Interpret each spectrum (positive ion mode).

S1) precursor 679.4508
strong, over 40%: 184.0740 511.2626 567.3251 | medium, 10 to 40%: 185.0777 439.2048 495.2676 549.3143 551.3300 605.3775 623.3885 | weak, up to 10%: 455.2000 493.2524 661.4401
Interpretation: Unassigned. RT = 956 s

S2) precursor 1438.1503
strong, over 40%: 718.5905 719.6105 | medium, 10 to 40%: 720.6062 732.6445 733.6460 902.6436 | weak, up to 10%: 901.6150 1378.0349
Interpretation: Not annotated. RT = 1212 s

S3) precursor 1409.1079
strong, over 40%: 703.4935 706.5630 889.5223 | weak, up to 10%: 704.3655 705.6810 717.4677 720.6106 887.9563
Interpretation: No confident match or formula. RT = 1118 s

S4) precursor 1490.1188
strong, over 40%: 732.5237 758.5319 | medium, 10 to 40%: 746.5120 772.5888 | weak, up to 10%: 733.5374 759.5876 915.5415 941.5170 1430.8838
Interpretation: Not annotated. RT = 1143 s

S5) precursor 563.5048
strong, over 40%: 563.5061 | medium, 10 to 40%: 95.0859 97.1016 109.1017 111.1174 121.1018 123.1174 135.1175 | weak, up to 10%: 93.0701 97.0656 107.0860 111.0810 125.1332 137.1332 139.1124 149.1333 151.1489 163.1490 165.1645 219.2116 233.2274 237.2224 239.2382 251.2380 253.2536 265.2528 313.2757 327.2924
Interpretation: Composition C36H67O4+; not identified further. Class: Glycerolipids. RT = 986 s.
Peak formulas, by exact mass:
- 563.5061: precursor
- 313.2757: C19H37O3+
- 265.2528: C18H33O+
- 253.2536: C17H33O+
- 251.2380: C17H31O+
- 239.2382: C16H31O+
- 237.2224: C16H29O+
- 233.2274: C17H29+
- 219.2116: C16H27+
- 165.1645: C12H21+
- 163.1490: C12H19+
- 151.1489: C11H19+
- 149.1333: C11H17+
- 139.1124: C9H15O+
- 137.1332: C10H17+
- 135.1175: C10H15+
- 125.1332: C9H17+
- 123.1174: C9H15+
- 121.1018: C9H13+
- 111.1174: C8H15+
- 111.0810: C7H11O+
- 109.1017: C8H13+
- 107.0860: C8H11+
- 97.1016: C7H13+
- 97.0656: C6H9O+
- 95.0859: C7H11+
- 93.0701: C7H9+

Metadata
Source: Homo sapiens
Instrument: LTQ Orbitrap Velos
Preparation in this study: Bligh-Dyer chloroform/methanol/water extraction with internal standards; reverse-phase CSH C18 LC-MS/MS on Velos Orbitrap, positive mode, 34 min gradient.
Material: cells
Time: 24 h
Strain: HEK293T-ACE2
Treatment: mock infection
Title: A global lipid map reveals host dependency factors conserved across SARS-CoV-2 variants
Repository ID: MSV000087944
